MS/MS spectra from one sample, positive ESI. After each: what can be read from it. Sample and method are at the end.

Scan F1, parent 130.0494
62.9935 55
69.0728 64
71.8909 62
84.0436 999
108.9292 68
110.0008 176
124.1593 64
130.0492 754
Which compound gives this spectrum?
Ion formula C5H8NO3+; adduct and structure open. RT 8.5 min.
Peak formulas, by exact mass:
m/z 130.0492 C5H8NO3+ (precursor)
m/z 84.0436 C4H6NO+
Structure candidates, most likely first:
0.30 glutamic acid, NC(CCC(=O)O)C(=O)O as [M+H-H2O]+
0.05 Pyroglutamic acid, O=C1CCC(C(=O)O)N1 as [M+H]+
0.04 2-methylidene-1,3-oxazolidine-4-carboxylic acid, C=C1NC(C(=O)O)CO1 as [M+H]+
0.61 something else

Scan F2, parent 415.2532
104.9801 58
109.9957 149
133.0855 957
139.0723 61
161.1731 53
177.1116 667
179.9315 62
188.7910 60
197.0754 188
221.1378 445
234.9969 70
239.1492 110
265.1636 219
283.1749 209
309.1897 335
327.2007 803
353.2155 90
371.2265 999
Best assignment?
C18H38O10, [M+H]+: Nonaethylene glycol or an isomer (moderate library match). OCCOCCOCCOCCOCCOCCOCCOCCOCCO. Compound class: Organic oxygen compounds > Organooxygen compounds. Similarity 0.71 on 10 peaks. RT 3.8 min.
Peak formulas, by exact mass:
m/z 371.2265 C16H35O9+
m/z 353.2155 C16H33O8+
m/z 327.2007 C14H31O8+
m/z 309.1897 C14H29O7+
m/z 283.1749 C12H27O7+
m/z 265.1636 C12H25O6+
m/z 239.1492 C10H23O6+
m/z 221.1378 C10H21O5+
m/z 177.1116 C8H17O4+
m/z 133.0855 C6H13O3+

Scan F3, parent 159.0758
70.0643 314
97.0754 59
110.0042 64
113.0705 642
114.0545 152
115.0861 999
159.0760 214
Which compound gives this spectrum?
C6H11N2O3+; most likely C6H10N2O3 as [M+H]+. No structure assigned. Likely class: Carboxylic acids and derivatives. RT 13.3 min.
Peak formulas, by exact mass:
m/z 159.0760 C6H11N2O3+ (precursor)
m/z 115.0861 C5H11N2O+
m/z 114.0545 C5H8NO2+
m/z 113.0705 C5H9N2O+
m/z 97.0754 C5H9N2+
m/z 70.0643 C4H8N+
Structure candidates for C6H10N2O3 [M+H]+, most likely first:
0.09 3-amino-2-oxopiperidine-1-carboxylic acid, NC1CCCN(C(=O)O)C1=O
0.05 2-oxo-1,3-diazepane-4-carboxylic acid, O=C1NCCCC(C(=O)O)N1
0.86 something else

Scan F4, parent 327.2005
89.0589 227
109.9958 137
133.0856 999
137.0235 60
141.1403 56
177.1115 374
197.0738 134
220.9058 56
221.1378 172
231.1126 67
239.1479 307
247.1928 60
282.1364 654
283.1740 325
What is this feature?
heptaethylene glycol, OCCOCCOCCOCCOCCOCCOCCO; C14H30O8, [M+H]+. No standard was run. Likely class: Organooxygen compounds. RT 3.9 min.
Peak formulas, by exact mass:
m/z 283.1740 C12H27O7+
m/z 239.1479 C10H23O6+ from *OCCOCCOCCOCCOCCO
m/z 221.1378 C10H21O5+ from *CCOCCOCCOCCOCCO
m/z 177.1115 C8H17O4+ from *CCOCCOCCOCCO
m/z 137.0235 C7H5O3+
m/z 133.0856 C6H13O3+ from *CCOCCOCCO
m/z 89.0589 C4H9O2+ from *CCOCCO
Structure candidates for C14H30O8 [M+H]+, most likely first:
0.93 heptaethylene glycol, OCCOCCOCCOCCOCCOCCOCCO
0.07 something else

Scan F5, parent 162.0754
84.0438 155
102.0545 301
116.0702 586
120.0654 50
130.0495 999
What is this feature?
C6H12NO4+; most likely C6H11NO4 as [M+H]+. No structure assigned. Likely class: Carboxylic acids and derivatives. RT 8.7 min.
Peak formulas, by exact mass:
m/z 130.0495 C5H8NO3+
m/z 120.0654 C4H10NO3+
m/z 116.0702 C5H10NO2+
m/z 102.0545 C4H8NO2+
m/z 84.0438 C4H6NO+
Structure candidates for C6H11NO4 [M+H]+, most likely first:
0.32 Glutamic acid gamma methyl ester, COC(=O)CCC(N)C(=O)O
0.68 something else

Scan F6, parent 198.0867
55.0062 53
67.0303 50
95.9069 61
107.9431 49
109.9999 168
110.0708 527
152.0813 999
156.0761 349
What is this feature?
N-Acetylhistidine, CC(=O)NC(Cc1cnc[nH]1)C(=O)O; C8H11N3O3, [M+H]+. No standard was run. Likely class: Carboxylic acids and derivatives. RT 7.6 min.
Peak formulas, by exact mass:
m/z 156.0761 C6H10N3O2+
m/z 152.0813 C7H10N3O+
m/z 110.0708 C5H8N3+ histidine immonium
Structure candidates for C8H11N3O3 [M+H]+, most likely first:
0.91 N-Acetylhistidine, CC(=O)NC(Cc1cnc[nH]1)C(=O)O
0.09 something else

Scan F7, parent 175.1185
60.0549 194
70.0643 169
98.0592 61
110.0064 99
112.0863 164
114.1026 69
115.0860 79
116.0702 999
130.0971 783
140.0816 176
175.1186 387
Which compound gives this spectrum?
Formula C6H14N4O2, ion [M+H]+. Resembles Arginine (C(N)(N)=NCCCC(N)C(=O)O) but not peak for peak; possibly an isomer. Compound class: Carboxylic acids and derivatives. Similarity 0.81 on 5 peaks. RT 24.7 min.
Peak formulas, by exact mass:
m/z 175.1186 C6H15N4O2+ (precursor)
m/z 130.0971 C5H12N3O+
m/z 116.0702 C5H10NO2+
m/z 112.0863 C5H10N3+
m/z 70.0643 C4H8N+

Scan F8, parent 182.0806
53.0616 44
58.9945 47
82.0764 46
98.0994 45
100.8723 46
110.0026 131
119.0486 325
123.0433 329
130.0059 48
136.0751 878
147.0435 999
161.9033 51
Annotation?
Tyrosine, NC(Cc1ccc(O)cc1)C(=O)O; C9H11NO3, [M+H]+. No standard was run. Likely class: Carboxylic acids and derivatives. RT 10.3 min.
Peak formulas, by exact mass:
m/z 147.0435 C9H7O2+
m/z 136.0751 C8H10NO+ tyrosine immonium
m/z 123.0433 C7H7O2+
m/z 119.0486 C8H7O+
Structure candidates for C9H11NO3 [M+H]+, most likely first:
0.92 Tyrosine, NC(Cc1ccc(O)cc1)C(=O)O
0.08 something else

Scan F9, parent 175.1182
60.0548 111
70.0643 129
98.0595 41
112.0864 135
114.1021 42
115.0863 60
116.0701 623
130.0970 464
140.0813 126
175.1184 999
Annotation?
C6H14N4O2, [M+H]+: Arginine or an isomer (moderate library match). NC(N)=NCCCC(N)C(=O)O. Class: Organic acids and derivatives > Carboxylic acids and derivatives. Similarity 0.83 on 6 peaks. RT 25.4 min.
Peak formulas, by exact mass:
m/z 175.1184 C6H15N4O2+ (precursor)
m/z 130.0970 C5H12N3O+
m/z 116.0701 C5H10NO2+
m/z 112.0864 C5H10N3+
m/z 70.0643 C4H8N+

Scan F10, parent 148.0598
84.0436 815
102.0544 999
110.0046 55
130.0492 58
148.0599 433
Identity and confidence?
glutamic acid, NC(CCC(=O)O)C(=O)O; C5H9NO4, [M+H]+. No standard was run. Likely class: Carboxylic acids and derivatives. RT 12.4 min.
Peak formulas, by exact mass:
m/z 148.0599 C5H10NO4+ (precursor)
m/z 130.0492 C5H8NO3+
m/z 102.0544 C4H8NO2+
m/z 84.0436 C4H6NO+
Structure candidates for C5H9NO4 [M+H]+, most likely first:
0.90 glutamic acid, NC(CCC(=O)O)C(=O)O
0.10 something else

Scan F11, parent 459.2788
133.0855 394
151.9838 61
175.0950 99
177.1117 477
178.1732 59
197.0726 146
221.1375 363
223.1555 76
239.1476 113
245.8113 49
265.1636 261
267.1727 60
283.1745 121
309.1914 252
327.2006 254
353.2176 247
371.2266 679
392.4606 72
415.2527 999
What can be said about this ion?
[M+H]+ of C20H42O11. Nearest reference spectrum decaethylene glycol, OCCOCCOCCOCCOCCOCCOCCOCCOCCOCCO; the fit is partial, so an isomer is as likely. Belongs to Organic oxygen compounds > Organooxygen compounds. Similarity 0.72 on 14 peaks. RT 3.8 min.
Peak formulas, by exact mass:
m/z 415.2527 C18H39O10+
m/z 371.2266 C16H35O9+
m/z 353.2176 C16H33O8+
m/z 327.2006 C14H31O8+
m/z 309.1914 C14H29O7+
m/z 283.1745 C12H27O7+
m/z 265.1636 C12H25O6+
m/z 239.1476 C10H23O6+
m/z 221.1375 C10H21O5+
m/z 177.1117 C8H17O4+
m/z 175.0950 C8H15O4+
m/z 133.0855 C6H13O3+

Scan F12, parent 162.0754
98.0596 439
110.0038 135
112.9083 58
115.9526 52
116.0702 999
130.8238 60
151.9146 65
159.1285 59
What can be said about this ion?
C6H12NO4+; most likely C6H11NO4 as [M+H]+. No structure assigned. Likely class: Carboxylic acids and derivatives. RT 12.6 min.
Peak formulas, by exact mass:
m/z 116.0702 C5H10NO2+
m/z 98.0596 C5H8NO+
Structure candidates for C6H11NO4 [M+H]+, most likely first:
0.19 CC(CC(N)C(=O)O)C(=O)O
0.07 2-Amino-3-methylpentanedioic acid, CC(CC(=O)O)C(N)C(=O)O
0.04 O=C(O)C1CC(O)C(CO)N1
0.70 something else

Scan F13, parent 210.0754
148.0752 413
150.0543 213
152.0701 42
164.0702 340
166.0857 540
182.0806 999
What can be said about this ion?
C10H12NO4+; most likely C10H11NO4 as [M+H]+. No structure assigned. RT 13.4 min.
Peak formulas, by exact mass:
m/z 182.0806 C9H12NO3+
m/z 166.0857 C9H12NO2+
m/z 164.0702 C9H10NO2+
m/z 152.0701 C8H10NO2+
m/z 150.0543 C8H8NO2+
m/z 148.0752 C9H10NO+

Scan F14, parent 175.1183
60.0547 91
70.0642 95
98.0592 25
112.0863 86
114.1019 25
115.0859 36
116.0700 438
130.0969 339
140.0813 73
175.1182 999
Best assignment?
[M+H]+ of C6H14N4O2. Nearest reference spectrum Arginine, NC(N)=NCCCC(N)C(=O)O; the fit is partial, so an isomer is as likely. Class: Organic acids and derivatives > Carboxylic acids and derivatives. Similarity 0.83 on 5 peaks. RT 25.0 min.
Peak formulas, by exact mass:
m/z 175.1182 C6H15N4O2+ (precursor)
m/z 130.0969 C5H12N3O+
m/z 116.0700 C5H10NO2+
m/z 112.0863 C5H10N3+
m/z 70.0642 C4H8N+

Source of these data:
Organism: Schizosaccharomyces pombe
Instrument: LTQ Orbitrap Classic (Thermo Scientific)
This injection: material: cell extract
Data set: MetaboLights MTBLS316 - GNPS Specific biomarkers for stochastic division patterns and starvation-induced quiescence under limited glucose levels in fission yeast
Keywords: Schizosaccharomyces pombe
Repository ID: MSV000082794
